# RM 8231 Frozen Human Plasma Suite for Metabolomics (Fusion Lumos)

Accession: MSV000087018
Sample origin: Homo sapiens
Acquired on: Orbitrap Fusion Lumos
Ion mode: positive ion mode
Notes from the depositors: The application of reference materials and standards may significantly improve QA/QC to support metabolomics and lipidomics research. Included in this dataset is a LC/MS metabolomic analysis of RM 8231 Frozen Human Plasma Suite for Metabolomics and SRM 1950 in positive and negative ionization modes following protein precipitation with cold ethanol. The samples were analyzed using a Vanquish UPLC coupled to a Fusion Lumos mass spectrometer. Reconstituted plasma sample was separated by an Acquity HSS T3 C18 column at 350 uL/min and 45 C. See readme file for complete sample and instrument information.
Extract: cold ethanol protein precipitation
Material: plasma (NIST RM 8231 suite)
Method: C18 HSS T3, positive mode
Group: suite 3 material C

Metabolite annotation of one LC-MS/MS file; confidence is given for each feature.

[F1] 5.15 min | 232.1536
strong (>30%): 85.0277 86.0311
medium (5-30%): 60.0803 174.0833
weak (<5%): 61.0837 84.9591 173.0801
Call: Level 3: CAR 4:0 | C11H21NO4 | [M+H]+.
Peak formulas, by exact mass: 85.0277: C4H5O2+ (loss of C7H17NO2) | 60.0803: C3H10N+ (loss of C8H12O4)

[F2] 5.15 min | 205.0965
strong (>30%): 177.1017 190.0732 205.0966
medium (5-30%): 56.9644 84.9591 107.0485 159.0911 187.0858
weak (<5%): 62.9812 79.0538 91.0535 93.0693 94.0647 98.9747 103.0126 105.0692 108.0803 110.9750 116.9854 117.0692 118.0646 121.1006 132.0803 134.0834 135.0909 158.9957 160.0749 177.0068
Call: Ion C11H13N2O2+, likely [M+H]+ of C11H12N2O2; structure open. Confidence 0.94.
Peak formulas, by exact mass: 205.0966: precursor | 190.0732: C10H10N2O2+• | 187.0858: C11H11N2O+ (loss of H2O) | 177.1017: C10H13N2O+ (loss of CO) | 159.0911: C10H11N2+ (loss of CH2O2) | 132.0803: C9H10N+ (loss of C2H3NO2) | 121.1006: C9H13+ (loss of C2N2O2) | 118.0646: C8H8N+ (loss of C3H5NO2) | 117.0692: C9H9+ (loss of C2H4N2O2) | 108.0803: C7H10N+ (loss of C4H3NO2) | 107.0485: C7H7O+ (loss of C4H6N2O) | 93.0693: C7H9+ (loss of C4H4N2O2) | 91.0535: C7H7+ (loss of C4H6N2O2) | 79.0538: C6H7+ (loss of C5H6N2O2)

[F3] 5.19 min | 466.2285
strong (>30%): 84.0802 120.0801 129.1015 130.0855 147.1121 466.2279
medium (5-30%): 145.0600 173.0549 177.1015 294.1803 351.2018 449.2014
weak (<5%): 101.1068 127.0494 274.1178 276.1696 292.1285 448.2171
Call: Ion C21H32N5O7+, likely [M+H]+ of C21H31N5O7; structure open. Confidence 1.00.
Ranked candidates for C21H31N5O7 [M+H]+: NCCCCC(NC(=O)C(Cc1ccccc1)NC(=O)CNC(=O)C(N)CC(=O)O)C(=O)O (in silico), p=0.22 | other, p=0.78
Peak formulas, by exact mass: 466.2279: precursor | 449.2014: C21H29N4O7+ (loss of NH3) | 448.2171: C21H30N5O6+ (loss of H2O) | 351.2018: C19H29NO5+• | 177.1015: C10H13N2O+ | 173.0549: C6H9N2O4+ | 147.1121: C6H15N2O2+ | 145.0600: C5H9N2O3+ | 130.0855: C6H12NO2+ | 129.1015: C6H13N2O+ | 120.0801: C8H10N+ | 84.0802: C5H10N+

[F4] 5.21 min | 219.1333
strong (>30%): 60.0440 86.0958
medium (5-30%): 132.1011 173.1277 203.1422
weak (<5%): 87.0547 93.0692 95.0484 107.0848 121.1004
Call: [M+H]+, C9H18N2O4, N(C(=O)C(N)CO)C(CC(C)C)C(=O)O, Serylleucine [level 2] Stereochemistry is not determined.
Peak formulas, by exact mass: 173.1277: C8H17N2O2+ (loss of CH2O2) | 132.1011: C6H14NO2+ (loss of C3H5NO2) | 87.0547: C3H7N2O+ (loss of C6H12O3) | 86.0958: C5H12N+ (loss of C4H7NO4) | 60.0440: C2H6NO+ (loss of C7H13NO3)

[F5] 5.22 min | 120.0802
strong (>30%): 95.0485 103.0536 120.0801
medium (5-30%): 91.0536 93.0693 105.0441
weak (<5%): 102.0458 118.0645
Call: Ion formula C8H10N+; adduct and structure open. Possibly formed in the source. Confidence 1.00.
Peak formulas, by exact mass: 120.0801: precursor | 103.0536: C8H7+ (loss of NH3) | 93.0693: C7H9+ (loss of HCN) | 91.0536: C7H7+ (loss of CH3N)

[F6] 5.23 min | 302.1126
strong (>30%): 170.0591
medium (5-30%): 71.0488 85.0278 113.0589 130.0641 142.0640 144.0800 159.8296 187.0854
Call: Ion formula probably C15H16N3O4+. Confidence 0.77.
Peak formulas, by exact mass: 187.0854: C11H11N2O+ (loss of C4H5NO3) | 170.0591: C11H8NO+ (loss of C4H8N2O3) | 144.0800: C10H10N+ (loss of C5H6N2O4) | 142.0640: C10H8N+ (loss of C5H8N2O4) | 130.0641: C9H8N+ (loss of C6H8N2O4) | 113.0589: C6H9O2+ (loss of C9H7N3O2) | 85.0278: C4H5O2+ | 71.0488: C4H7O+

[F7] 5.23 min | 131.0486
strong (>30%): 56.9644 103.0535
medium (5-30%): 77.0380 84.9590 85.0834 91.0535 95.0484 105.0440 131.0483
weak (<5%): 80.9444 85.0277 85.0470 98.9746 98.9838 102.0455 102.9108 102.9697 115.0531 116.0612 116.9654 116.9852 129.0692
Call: Ion formula C9H7O+; adduct and structure open. Confidence 1.00.
Peak formulas, by exact mass: 131.0483: precursor | 103.0535: C8H7+ (loss of CO) | 77.0380: C6H5+ (loss of C3H2O)

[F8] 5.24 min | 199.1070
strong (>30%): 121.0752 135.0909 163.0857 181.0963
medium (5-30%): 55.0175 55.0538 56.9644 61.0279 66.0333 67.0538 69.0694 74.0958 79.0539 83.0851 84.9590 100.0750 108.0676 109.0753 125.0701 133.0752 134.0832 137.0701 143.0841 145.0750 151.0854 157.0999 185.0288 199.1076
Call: Ion C9H15N2O3+, likely [M+H]+ of C9H14N2O3; structure open. Confidence 0.86.
Ranked candidates for C9H14N2O3 [M+H]+: 2-Methyl-3-(2',3',4'-trihydroxybutyl)pyrazine, Cc1nccnc1CC(O)C(O)CO, p=0.27 | 4-(6-methylpyrazin-2-yl)butane-1,2,3-triol, Cc1cncc(CC(O)C(O)CO)n1, p=0.12 | other, p=0.61
Peak formulas, by exact mass: 199.1076: precursor | 181.0963: C9H13N2O2+ (loss of H2O) | 163.0857: C9H11N2O+ (loss of 2 H2O) | 151.0854: C8H11N2O+ (loss of CH4O2) | 145.0750: C9H9N2+ (loss of 3 H2O) | 137.0701: C7H9N2O+ (loss of C2H6O2) | 135.0909: C8H11N2+ (loss of CH2O2 + H2O) | 133.0752: C8H9N2+ (loss of CH6O3) | 125.0701: C6H9N2O+ (loss of C3H6O2) | 121.0752: C7H9N2+ (loss of C2H6O3) | 109.0753: C6H9N2+ (loss of C3H6O3) | 108.0676: C6H8N2+• | 100.0750: C5H10NO+ (loss of C4H5NO2) | 83.0851: C6H11+ (loss of C3H4N2O3) | 79.0539: C6H7+ (loss of C3H8N2O3) | 74.0958: C4H12N+ (loss of C5H3NO3) | 69.0694: C5H9+ (loss of C4H6N2O3) | 67.0538: C5H7+ (loss of C4H8N2O3) | 66.0333: C4H4N+ (loss of C5H11NO3) | 61.0279: C2H5O2+ (loss of C7H10N2O) | 55.0538: C4H7+ (loss of C5H8N2O3) | 55.0175: C3H3O+ (loss of C6H12N2O2)

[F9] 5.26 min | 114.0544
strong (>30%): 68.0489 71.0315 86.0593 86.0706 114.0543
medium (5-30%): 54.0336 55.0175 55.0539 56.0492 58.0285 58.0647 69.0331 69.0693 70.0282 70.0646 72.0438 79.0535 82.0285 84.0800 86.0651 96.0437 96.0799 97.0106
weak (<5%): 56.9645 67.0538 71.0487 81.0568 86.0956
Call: Ion formula C5H8NO2+; adduct and structure open. Possibly formed in the source. Confidence 1.00.
Peak formulas, by exact mass: 114.0543: precursor | 96.0437: C5H6NO+ (loss of H2O) | 86.0593: C4H8NO+ (loss of CO) | 82.0285: C4H4NO+ (loss of CH4O) | 72.0438: C3H6NO+ (loss of C2H2O) | 71.0487: C4H7O+ (loss of HNCO) | 70.0646: C4H8N+ (loss of CO2) | 70.0282: C3H4NO+ (loss of C2H4O) | 69.0331: C4H5O+ (loss of CH3NO) | 68.0489: C4H6N+ (loss of CH2O2) | 58.0647: C3H8N+ (loss of C2O2) | 58.0285: C2H4NO+ (loss of C3H4O) | 56.0492: C3H6N+ (loss of C2H2O2) | 55.0539: C4H7+ (loss of CHNO2) | 55.0175: C3H3O+ (loss of C2H5NO) | 54.0336: C3H4N+ (loss of C2H4O2)

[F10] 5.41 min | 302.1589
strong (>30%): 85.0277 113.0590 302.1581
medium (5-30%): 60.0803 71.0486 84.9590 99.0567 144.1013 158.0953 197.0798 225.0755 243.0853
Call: Lipid: CAR 7:2;O2 (C14H23NO6, [M+H]+).
Peak formulas, by exact mass: 302.1581: precursor | 243.0853: C11H15O6+ (loss of C3H9N) | 197.0798: C10H13O4+ (loss of C4H11NO2) | 158.0953: C11H12N+ (loss of C3H12O6) | 144.1013: C7H14NO2+ (loss of C7H10O4) | 113.0590: C6H9O2+ (loss of C8H15NO4) | 85.0277: C4H5O2+ | 71.0486: C4H7O+ | 60.0803: C3H10N+

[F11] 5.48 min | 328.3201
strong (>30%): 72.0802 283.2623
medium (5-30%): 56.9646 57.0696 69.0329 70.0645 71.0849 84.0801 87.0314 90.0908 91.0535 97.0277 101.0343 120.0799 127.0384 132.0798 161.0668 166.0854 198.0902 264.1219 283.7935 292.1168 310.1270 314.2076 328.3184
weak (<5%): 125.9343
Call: Ion C20H42NO2+, likely [M+H]+ of C20H41NO2; structure open. Confidence 0.96.
Ranked candidates for C20H41NO2 [M+H]+: 1-(dimethylamino)ethyl hexadecanoate, CCCCCCCCCCCCCCCC(=O)OC(C)N(C)C, p=0.24 | 2-(dimethylamino)ethyl hexadecanoate, CCCCCCCCCCCCCCCC(=O)OCCN(C)C, p=0.08 | N-ethyl-N-(2-hydroxyethyl)hexadecanamide, CCCCCCCCCCCCCCCC(=O)N(CC)CCO, p=0.05 | other, p=0.63
Peak formulas, by exact mass: 328.3184: precursor | 283.2623: C18H35O2+ (loss of C2H7N) | 91.0535: C7H7+ | 90.0908: C4H12NO+ | 84.0801: C5H10N+ | 72.0802: C4H10N+ | 71.0849: C5H11+ | 70.0645: C4H8N+ | 69.0329: C4H5O+ | 57.0696: C4H9+

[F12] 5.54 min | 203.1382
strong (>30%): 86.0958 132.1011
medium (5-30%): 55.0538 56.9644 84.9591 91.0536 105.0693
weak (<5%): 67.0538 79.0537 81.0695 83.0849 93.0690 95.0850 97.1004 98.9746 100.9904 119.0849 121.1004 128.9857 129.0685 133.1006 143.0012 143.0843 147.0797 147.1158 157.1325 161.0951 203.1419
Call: Ion C9H19N2O3+, likely [M+H]+ of C9H18N2O3; structure open. Class: Carboxylic acids and derivatives. Confidence 0.99.
Ranked candidates for C9H18N2O3 [M+H]+: Ala-Leu, CC(C)CC(NC(=O)C(C)N)C(=O)O, p=0.36 | other, p=0.64
Peak formulas, by exact mass: 132.1011: C6H14NO2+ (loss of C3H5NO) | 105.0693: C8H9+ (loss of CH10N2O3) | 91.0536: C7H7+ (loss of C2H12N2O3) | 86.0958: C5H12N+ (loss of C4H7NO3) | 55.0538: C4H7+ (loss of C5H12N2O3)
